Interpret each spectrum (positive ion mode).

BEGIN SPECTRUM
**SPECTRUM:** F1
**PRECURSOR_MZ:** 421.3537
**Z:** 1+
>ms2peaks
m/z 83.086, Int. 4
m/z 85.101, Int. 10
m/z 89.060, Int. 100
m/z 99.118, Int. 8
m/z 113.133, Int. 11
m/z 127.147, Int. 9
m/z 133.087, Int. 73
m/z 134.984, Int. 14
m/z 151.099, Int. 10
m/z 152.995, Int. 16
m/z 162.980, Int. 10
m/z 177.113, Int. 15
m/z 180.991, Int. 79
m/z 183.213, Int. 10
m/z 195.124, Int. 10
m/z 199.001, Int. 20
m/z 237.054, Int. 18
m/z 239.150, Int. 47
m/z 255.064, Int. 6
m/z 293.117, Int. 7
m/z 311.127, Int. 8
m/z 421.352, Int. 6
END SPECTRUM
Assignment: Likely formula C23H48O6 ([M+H]+, ion C23H49O6+). Likely class: Organooxygen compounds. (p = 0.92). Elutes at 6.2 min.
Assigned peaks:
- 83.086 = C6H11+
- 85.101 = C6H13+
- 99.118 = C7H15+
- 113.133 = C8H17+
- 195.124 = C8H19O5+
- 239.150 = C10H23O6+
- 421.352 = precursor
Structure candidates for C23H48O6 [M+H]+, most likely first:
- 2-[2-[2-[2-(2-tridecoxyethoxy)ethoxy]ethoxy]ethoxy]ethanol, CCCCCCCCCCCCCOCCOCCOCCOCCOCCO (0.26)
- something else (0.74)

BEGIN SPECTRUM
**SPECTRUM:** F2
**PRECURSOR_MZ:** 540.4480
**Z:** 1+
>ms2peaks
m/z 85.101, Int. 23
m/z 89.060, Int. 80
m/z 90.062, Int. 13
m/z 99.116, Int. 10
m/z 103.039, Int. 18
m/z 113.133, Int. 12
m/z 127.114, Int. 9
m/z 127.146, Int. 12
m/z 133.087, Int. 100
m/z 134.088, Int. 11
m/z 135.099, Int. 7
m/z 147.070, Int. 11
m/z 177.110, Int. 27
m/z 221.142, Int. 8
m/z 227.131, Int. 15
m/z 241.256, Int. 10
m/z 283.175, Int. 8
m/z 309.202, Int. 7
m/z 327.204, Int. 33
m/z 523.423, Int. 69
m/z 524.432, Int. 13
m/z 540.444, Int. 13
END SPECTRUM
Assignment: Likely formula C28H58O8 ([M+NH4]+, ion C28H62NO8+). Likely class: Organooxygen compounds. (p = 0.93). Elutes at 6.3 min.
Assigned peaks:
- 85.101 = C6H13+
- 103.039 = C4H7O3+
- 113.133 = C8H17+
- 283.175 = C12H27O7+
- 327.204 = C14H31O8+
- 523.423 = C28H59O8+
- 540.444 = precursor
Structure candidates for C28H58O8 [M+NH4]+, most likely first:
- CCCCCCCCCCCCCCOCCOCCOCCOCCOCCOCCOCCO (0.52)
- something else (0.48)

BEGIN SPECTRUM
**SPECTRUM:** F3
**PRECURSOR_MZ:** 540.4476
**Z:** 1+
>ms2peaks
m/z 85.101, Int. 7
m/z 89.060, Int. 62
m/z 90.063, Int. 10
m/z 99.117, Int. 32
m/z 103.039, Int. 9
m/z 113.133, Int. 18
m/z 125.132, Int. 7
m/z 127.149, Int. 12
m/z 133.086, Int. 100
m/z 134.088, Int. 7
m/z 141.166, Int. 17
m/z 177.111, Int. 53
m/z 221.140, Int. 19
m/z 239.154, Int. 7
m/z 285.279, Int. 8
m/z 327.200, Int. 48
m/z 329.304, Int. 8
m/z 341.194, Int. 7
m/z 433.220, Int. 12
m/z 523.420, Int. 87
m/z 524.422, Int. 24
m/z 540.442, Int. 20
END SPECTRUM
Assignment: Likely formula C28H58O8 ([M+NH4]+, ion C28H62NO8+). Likely class: Organooxygen compounds. (p = 0.91). Elutes at 6.3 min.
Assigned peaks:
- 85.101 = C6H13+
- 99.117 = C7H15+
- 103.039 = C4H7O3+
- 113.133 = C8H17+
- 125.132 = C9H17+
- 127.149 = C9H19+
- 285.279 = C18H37O2+
- 523.420 = C28H59O8+
Structure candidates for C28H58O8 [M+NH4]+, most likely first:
- CCCCCCCCCCCCCCOCCOCCOCCOCCOCCOCCOCCO (0.52)
- something else (0.48)

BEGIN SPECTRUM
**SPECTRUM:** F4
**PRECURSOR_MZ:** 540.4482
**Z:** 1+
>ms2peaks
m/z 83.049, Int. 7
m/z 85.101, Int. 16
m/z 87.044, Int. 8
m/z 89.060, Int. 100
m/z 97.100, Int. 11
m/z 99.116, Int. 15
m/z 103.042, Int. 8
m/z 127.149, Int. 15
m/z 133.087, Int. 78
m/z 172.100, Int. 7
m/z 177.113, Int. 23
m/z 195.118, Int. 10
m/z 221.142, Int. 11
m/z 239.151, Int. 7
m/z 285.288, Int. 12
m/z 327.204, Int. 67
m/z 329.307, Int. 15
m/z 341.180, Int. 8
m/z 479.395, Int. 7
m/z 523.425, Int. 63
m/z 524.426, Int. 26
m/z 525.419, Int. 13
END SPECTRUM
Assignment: Likely formula C28H58O8 ([M+NH4]+, ion C28H62NO8+). Likely class: Organooxygen compounds. (p = 0.93). Elutes at 6.3 min.
Assigned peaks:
- 83.049 = C5H7O+
- 85.101 = C6H13+
- 87.044 = C4H7O2+
- 99.116 = C7H15+
- 127.149 = C9H19+
- 195.118 = C15H15+
- 221.142 = C13H19NO2+•
- 239.151 = C10H23O6+
- 327.204 = C14H31O8+
- 479.395 = C26H55O7+
- 523.425 = C28H59O8+
Structure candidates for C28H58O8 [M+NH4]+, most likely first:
- CCCCCCCCCCCCCCOCCOCCOCCOCCOCCOCCOCCO (0.52)
- something else (0.48)

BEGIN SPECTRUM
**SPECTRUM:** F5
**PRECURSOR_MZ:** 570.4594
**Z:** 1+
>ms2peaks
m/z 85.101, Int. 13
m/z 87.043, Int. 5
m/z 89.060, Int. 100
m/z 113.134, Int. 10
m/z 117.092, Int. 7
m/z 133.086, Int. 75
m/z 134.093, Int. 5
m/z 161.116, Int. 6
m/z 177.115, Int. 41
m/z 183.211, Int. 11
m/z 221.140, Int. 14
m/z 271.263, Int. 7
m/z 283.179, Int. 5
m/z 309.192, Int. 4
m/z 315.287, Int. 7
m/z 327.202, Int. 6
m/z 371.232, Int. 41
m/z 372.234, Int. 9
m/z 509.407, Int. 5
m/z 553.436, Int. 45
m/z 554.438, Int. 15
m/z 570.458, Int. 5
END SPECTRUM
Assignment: Composition C29H64NO9+; not identified further. Likely class: Organooxygen compounds. (p = 0.97). Elutes at 6.4 min.
Assigned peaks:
- 85.101 = C6H13+
- 89.060 = C4H9O2+
- 113.134 = C8H17+
- 117.092 = C6H13O2+
- 133.086 = C6H13O3+
- 177.115 = C11H15NO+•
- 183.211 = C13H27+
- 221.140 = C10H21O5+
- 271.263 = C17H35O2+
- 309.192 = C14H29O7+
- 327.202 = C14H31O8+
- 509.407 = C27H57O8+
- 553.436 = C29H61O9+
- 570.458 = precursor

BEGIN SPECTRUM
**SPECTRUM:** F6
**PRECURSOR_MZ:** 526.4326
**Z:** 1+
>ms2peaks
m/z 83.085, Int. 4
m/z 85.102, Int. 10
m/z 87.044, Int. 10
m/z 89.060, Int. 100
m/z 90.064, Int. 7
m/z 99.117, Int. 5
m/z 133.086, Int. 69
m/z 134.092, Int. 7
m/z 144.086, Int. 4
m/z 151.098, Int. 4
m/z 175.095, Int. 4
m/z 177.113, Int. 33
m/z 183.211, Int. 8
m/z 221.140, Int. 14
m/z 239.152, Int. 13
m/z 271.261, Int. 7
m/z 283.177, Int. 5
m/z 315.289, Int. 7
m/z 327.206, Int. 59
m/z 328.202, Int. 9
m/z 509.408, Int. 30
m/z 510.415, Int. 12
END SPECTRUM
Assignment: Likely formula C27H56O8 ([M+NH4]+, ion C27H60NO8+). Likely class: Organooxygen compounds. (p = 0.94). Elutes at 6.4 min.
Assigned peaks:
- 85.102 = C6H13+
- 87.044 = C4H7O2+
- 99.117 = C7H15+
- 183.211 = C13H27+
- 239.152 = C13H21NO3+•
- 283.177 = C12H27O7+
- 509.408 = C27H57O8+
Structure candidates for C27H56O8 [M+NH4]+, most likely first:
- CCCCCCCCCCCCCOCCOCCOCCOCCOCCOCCOCCO (0.19)
- CCCCCCCCCCCC(C)OCCOCCOCCOCCOCCOCCOCCO (in silico) (0.10)
- something else (0.71)

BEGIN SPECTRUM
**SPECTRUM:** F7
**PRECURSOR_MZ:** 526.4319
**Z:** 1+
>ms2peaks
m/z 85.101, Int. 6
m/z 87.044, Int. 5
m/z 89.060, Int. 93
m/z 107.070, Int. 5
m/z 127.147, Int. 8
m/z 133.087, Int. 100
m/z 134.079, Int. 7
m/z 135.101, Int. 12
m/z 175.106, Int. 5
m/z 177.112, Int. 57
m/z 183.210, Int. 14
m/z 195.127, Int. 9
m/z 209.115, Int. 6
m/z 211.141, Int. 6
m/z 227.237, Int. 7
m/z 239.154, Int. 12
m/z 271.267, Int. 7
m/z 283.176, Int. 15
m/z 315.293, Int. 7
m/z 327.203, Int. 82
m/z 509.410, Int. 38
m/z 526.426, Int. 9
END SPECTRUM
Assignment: Likely formula C27H56O8 ([M+NH4]+, ion C27H60NO8+). Likely class: Organooxygen compounds. (p = 0.94). Elutes at 6.5 min.
Assigned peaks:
- 85.101 = C6H13+
- 87.044 = C4H7O2+
- 107.070 = C4H11O3+
- 183.210 = C13H27+
- 227.237 = C15H31O+
- 283.176 = C12H27O7+
- 327.203 = C14H31O8+
- 509.410 = C27H57O8+
Structure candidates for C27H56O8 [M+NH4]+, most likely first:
- CCCCCCCCCCCCCOCCOCCOCCOCCOCCOCCOCCO (0.19)
- CCCCCCCCCCCC(C)OCCOCCOCCOCCOCCOCCOCCO (in silico) (0.10)
- something else (0.71)

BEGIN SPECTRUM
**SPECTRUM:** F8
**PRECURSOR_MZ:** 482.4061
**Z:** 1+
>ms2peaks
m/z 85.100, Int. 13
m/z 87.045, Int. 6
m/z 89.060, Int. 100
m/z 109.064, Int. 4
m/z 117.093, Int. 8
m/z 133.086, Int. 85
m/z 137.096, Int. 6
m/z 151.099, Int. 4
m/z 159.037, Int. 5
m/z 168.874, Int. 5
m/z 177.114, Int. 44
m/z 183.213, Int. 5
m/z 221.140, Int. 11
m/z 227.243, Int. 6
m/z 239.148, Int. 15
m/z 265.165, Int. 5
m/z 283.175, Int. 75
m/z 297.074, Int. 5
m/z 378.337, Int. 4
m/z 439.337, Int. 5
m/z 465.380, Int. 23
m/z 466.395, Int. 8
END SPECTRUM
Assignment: Likely formula C25H52O7 ([M+NH4]+, ion C25H56NO7+). Likely class: Organooxygen compounds. (p = 0.95). Elutes at 6.5 min.
Assigned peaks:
- 87.045 = C4H7O2+
- 137.096 = C9H13O+
- 265.165 = C12H25O6+
- 283.175 = C12H27O7+
- 378.337 = C24H44NO2+
- 465.380 = C25H53O7+
Structure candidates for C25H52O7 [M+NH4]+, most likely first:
- CCCCCCCCCCCCCOCCOCCOCCOCCOCCOCCO (0.30)
- CC(C)CCCCCCCCCCOCCOCCOCCOCCOCCOCCO (0.12)
- something else (0.58)

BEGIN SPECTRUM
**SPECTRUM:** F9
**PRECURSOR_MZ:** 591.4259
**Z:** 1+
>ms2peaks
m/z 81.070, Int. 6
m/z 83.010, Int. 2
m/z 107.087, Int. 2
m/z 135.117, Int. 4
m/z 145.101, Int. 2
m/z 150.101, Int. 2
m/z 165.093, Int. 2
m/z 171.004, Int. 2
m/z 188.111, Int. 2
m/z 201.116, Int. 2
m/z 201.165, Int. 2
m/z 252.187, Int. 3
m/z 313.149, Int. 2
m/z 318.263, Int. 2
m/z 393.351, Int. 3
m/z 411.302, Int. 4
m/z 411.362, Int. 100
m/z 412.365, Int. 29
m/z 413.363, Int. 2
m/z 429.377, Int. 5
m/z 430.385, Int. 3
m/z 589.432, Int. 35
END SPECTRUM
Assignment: Likely formula C35H58O7 ([M+H]+, ion C35H59O7+). (p = 0.91). Elutes at 6.7 min.
Assigned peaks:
- 81.070 = C6H9+
- 135.117 = C10H15+
- 411.362 = C29H47O+
Structure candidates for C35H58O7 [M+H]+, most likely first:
- CCC(CCC(C)C1CCC2C3C(=O)C=C4CC(OC5OC(CO)C(O)C(O)C5O)CCC4(C)C3CCC12C)C(C)C (0.47)
- something else (0.53)

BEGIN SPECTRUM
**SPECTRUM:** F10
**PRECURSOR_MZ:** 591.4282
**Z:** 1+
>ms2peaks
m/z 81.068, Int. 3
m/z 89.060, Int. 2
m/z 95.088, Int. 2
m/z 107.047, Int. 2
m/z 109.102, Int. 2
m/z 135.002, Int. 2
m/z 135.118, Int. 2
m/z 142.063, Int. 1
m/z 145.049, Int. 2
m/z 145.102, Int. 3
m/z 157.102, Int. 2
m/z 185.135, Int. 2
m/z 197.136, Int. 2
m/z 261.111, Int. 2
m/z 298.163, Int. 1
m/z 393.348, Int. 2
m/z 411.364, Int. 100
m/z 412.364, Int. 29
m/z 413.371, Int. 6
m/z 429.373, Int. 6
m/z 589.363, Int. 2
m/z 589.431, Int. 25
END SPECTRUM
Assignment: Likely formula C35H58O7 ([M+H]+, ion C35H59O7+). (p = 0.92). Elutes at 6.7 min.
Assigned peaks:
- 411.364 = C29H47O+
- 429.373 = C29H49O2+
Structure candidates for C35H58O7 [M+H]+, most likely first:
- CCC(CCC(C)C1CCC2C3C(=O)C=C4CC(OC5OC(CO)C(O)C(O)C5O)CCC4(C)C3CCC12C)C(C)C (0.47)
- something else (0.53)

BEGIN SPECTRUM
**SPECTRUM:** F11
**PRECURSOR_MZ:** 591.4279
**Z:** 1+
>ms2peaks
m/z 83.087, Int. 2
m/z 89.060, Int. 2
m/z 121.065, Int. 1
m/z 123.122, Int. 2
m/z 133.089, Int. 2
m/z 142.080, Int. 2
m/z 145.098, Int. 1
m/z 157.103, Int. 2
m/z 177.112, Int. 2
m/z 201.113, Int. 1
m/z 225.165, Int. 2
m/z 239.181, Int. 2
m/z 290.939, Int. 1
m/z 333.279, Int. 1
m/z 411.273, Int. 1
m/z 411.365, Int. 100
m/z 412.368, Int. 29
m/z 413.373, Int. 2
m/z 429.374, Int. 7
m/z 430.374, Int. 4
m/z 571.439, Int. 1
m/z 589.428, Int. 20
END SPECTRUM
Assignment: Likely formula C35H58O7 ([M+H]+, ion C35H59O7+). (p = 0.93). Elutes at 6.7 min.
Assigned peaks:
- 411.365 = C29H47O+
- 429.374 = C29H49O2+
Structure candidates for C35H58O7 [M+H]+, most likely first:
- CCC(CCC(C)C1CCC2C3C(=O)C=C4CC(OC5OC(CO)C(O)C(O)C5O)CCC4(C)C3CCC12C)C(C)C (0.47)
- something else (0.53)

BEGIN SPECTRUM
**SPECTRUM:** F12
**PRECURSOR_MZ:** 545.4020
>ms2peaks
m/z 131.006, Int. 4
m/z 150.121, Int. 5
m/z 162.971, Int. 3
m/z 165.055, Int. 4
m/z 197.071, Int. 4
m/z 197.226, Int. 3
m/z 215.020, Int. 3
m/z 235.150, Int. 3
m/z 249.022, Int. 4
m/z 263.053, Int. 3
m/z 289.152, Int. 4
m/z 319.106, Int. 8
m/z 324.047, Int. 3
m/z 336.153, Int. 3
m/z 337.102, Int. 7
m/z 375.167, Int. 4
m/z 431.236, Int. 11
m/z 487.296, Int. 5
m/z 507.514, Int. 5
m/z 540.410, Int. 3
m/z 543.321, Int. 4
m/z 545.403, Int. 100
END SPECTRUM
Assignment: Not annotated. Elutes at 6.8 min.

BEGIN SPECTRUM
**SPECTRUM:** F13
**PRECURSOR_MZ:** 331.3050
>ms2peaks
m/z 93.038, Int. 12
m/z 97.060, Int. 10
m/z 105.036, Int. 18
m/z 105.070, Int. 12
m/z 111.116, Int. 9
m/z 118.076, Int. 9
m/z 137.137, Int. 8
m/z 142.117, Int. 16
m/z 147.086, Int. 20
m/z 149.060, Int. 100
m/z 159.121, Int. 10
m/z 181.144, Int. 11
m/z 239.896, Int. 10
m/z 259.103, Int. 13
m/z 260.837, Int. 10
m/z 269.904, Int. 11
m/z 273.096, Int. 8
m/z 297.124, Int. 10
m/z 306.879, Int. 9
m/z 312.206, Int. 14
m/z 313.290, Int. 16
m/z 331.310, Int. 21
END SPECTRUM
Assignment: No annotation. Elutes at 6.9 min.

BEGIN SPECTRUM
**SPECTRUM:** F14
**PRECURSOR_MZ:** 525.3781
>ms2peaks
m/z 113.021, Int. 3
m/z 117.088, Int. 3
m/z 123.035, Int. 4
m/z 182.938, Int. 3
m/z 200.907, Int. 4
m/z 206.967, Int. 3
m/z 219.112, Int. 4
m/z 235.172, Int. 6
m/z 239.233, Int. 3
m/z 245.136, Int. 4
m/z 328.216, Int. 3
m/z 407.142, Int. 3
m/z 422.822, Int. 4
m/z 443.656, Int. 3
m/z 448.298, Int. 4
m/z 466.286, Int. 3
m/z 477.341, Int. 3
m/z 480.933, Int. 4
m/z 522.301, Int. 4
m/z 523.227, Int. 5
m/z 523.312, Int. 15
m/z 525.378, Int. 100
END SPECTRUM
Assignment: No confident match or formula. Elutes at 7.1 min.

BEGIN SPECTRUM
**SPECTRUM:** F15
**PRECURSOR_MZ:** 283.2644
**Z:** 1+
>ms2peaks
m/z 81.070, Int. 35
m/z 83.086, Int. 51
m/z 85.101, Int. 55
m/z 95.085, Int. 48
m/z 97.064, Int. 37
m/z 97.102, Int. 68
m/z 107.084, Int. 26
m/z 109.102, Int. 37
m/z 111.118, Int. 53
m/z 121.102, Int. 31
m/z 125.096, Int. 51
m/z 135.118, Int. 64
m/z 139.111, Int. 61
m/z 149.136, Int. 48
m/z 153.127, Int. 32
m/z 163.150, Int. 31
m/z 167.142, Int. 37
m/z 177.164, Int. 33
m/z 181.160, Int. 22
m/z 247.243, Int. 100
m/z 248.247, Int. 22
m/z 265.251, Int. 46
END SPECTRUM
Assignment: Composition C18H35O2+; not identified further. (p = 1.00). Elutes at 7.3 min.
Assigned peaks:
- 81.070 = C6H9+
- 83.086 = C6H11+
- 85.101 = C6H13+
- 95.085 = C7H11+
- 97.102 = C7H13+
- 109.102 = C8H13+
- 111.118 = C8H15+
- 121.102 = C9H13+
- 125.096 = C8H13O+
- 139.111 = C9H15O+
- 153.127 = C10H17O+
- 181.160 = C12H21O+
- 247.243 = C18H31+

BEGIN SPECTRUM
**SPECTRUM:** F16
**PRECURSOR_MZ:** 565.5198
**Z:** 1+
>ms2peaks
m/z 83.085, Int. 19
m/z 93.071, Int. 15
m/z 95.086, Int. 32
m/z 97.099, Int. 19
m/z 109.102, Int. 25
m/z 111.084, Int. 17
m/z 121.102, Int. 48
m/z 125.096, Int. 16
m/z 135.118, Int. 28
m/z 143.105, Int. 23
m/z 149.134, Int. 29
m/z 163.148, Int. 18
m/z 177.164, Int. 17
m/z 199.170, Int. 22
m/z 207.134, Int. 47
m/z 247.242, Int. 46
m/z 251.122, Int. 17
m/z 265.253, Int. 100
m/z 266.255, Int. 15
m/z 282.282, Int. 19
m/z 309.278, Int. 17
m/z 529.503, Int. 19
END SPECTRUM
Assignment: Composition C36H69O4+; not identified further. Likely class: Fatty Acyls. (p = 1.00). Elutes at 7.3 min.
Assigned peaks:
- 83.085 = C6H11+
- 93.071 = C7H9+
- 95.086 = C7H11+
- 109.102 = C8H13+
- 121.102 = C9H13+
- 125.096 = C8H13O+
- 135.118 = C10H15+
- 149.134 = C11H17+
- 163.148 = C12H19+
- 177.164 = C13H21+
- 199.170 = C12H23O2+
- 247.242 = C18H31+
- 265.253 = C18H33O+
- 529.503 = C36H65O2+

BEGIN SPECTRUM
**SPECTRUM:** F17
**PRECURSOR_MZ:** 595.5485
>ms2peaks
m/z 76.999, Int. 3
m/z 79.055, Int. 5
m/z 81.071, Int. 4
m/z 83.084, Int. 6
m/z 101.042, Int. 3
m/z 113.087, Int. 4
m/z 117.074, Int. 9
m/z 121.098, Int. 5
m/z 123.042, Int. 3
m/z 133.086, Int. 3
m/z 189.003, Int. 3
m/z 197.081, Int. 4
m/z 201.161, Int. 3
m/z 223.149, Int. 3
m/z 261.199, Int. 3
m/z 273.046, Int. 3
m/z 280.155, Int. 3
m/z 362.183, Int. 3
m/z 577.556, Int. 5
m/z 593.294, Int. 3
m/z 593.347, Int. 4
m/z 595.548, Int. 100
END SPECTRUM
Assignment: No confident match or formula. Elutes at 7.3 min.

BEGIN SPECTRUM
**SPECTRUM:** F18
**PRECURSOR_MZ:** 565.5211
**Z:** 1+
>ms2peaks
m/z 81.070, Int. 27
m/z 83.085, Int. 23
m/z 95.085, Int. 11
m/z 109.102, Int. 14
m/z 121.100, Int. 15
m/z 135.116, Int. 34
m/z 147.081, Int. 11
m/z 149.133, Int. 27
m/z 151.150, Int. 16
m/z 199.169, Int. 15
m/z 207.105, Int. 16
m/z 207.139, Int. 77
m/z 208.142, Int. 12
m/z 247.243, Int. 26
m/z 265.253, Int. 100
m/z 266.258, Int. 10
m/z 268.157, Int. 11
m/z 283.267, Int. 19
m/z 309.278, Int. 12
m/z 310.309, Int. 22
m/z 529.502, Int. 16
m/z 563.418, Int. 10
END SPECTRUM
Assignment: Composition C36H69O4+; not identified further. Likely class: Fatty Acyls. (p = 0.95). Elutes at 7.3 min.
Assigned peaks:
- 81.070 = C6H9+
- 83.085 = C6H11+
- 109.102 = C8H13+
- 147.081 = C10H11O+
- 149.133 = C11H17+
- 199.169 = C12H23O2+
- 207.139 = C13H19O2+
- 247.243 = C18H31+
- 265.253 = C18H33O+
- 529.502 = C36H65O2+

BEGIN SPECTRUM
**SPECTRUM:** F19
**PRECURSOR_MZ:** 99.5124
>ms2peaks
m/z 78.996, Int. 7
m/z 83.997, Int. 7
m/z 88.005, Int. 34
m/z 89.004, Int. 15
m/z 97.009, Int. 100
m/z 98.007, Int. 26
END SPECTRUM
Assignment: No confident match or formula. Elutes at 7.4 min.

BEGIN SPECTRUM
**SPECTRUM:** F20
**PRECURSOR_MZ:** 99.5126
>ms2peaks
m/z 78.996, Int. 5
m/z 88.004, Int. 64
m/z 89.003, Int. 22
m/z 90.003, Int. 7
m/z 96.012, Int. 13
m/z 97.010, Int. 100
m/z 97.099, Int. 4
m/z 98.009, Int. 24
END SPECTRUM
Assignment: Not annotated. Elutes at 8.0 min.

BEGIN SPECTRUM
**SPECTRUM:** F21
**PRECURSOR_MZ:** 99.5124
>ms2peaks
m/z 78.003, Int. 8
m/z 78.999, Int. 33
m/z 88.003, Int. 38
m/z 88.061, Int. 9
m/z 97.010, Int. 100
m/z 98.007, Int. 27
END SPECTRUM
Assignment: No confident match or formula. Elutes at 8.0 min.

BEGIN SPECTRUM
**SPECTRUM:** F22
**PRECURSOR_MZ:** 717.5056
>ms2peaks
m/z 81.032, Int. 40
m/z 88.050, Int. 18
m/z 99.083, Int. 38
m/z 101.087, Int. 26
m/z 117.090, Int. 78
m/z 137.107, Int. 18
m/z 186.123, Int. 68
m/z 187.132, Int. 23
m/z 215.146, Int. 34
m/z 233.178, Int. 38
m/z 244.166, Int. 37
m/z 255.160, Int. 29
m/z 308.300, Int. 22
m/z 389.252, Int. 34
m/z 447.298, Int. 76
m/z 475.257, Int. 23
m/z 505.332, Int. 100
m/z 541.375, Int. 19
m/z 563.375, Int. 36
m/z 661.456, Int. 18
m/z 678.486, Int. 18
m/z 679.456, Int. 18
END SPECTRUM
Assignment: Unknown. Elutes at 8.0 min.

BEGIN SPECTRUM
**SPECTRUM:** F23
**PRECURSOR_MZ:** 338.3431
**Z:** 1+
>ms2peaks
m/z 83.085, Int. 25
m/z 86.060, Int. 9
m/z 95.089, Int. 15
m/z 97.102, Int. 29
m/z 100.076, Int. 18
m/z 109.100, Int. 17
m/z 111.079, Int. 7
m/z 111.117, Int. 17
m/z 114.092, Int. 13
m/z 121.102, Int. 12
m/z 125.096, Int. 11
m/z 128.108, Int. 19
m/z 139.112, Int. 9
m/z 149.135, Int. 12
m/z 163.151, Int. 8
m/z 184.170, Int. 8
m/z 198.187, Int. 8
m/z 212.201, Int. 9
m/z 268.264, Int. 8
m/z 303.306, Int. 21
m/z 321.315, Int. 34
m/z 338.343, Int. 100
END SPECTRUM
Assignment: Likely formula C22H43NO ([M+H]+, ion C22H44NO+). Likely class: Fatty Acyls. (p = 0.97). Elutes at 8.1 min.
Assigned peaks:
- 83.085 = C6H11+
- 86.060 = C4H8NO+
- 97.102 = C7H13+
- 100.076 = C5H10NO+
- 111.117 = C8H15+
- 114.092 = C6H12NO+
- 121.102 = C9H13+
- 125.096 = C8H13O+
- 128.108 = C7H14NO+
- 139.112 = C9H15O+
- 184.170 = C11H22NO+
- 198.187 = C12H24NO+
- 212.201 = C13H26NO+
- 268.264 = C17H34NO+
- 303.306 = C22H39+
- 321.315 = C22H41O+
- 338.343 = precursor

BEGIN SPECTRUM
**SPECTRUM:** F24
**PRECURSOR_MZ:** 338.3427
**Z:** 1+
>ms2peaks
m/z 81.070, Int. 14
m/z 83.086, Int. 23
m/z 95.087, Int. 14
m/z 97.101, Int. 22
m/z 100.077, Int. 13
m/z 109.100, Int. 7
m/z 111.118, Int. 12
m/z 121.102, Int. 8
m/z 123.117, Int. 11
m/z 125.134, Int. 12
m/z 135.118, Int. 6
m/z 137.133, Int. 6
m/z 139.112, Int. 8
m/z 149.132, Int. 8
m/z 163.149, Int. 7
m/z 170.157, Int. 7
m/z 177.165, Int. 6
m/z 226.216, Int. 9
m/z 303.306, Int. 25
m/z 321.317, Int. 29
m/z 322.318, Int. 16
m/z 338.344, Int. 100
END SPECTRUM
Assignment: Likely formula C22H43NO ([M+H]+, ion C22H44NO+). Likely class: Fatty Acyls. (p = 0.96). Elutes at 8.1 min.
Assigned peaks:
- 81.070 = C6H9+
- 83.086 = C6H11+
- 95.087 = C7H11+
- 97.101 = C7H13+
- 100.077 = C5H10NO+
- 111.118 = C8H15+
- 121.102 = C9H13+
- 123.117 = C9H15+
- 125.134 = C9H17+
- 137.133 = C10H17+
- 139.112 = C9H15O+
- 149.132 = C11H17+
- 163.149 = C12H19+
- 177.165 = C13H21+
- 226.216 = C14H28NO+
- 303.306 = C22H39+
- 321.317 = C22H41O+
- 338.344 = precursor

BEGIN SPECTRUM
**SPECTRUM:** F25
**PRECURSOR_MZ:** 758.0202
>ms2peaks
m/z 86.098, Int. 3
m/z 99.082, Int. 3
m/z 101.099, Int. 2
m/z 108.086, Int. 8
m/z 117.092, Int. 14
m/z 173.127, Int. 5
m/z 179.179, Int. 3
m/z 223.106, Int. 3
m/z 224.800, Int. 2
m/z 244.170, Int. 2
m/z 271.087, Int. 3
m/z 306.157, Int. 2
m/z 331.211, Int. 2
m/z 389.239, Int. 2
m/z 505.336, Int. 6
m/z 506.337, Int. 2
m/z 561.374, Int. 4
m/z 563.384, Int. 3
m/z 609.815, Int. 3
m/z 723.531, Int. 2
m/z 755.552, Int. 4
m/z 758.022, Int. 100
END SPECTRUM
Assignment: Unknown. Elutes at 8.3 min.

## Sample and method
Species: Homo sapiens
Acquired on: maXis
Sample: cesarean delivery: No; treatment: antibiotic use: <1 month; extract: 90% ethanol; clinical group: rotavirus vaccine responder; material: stool
Study: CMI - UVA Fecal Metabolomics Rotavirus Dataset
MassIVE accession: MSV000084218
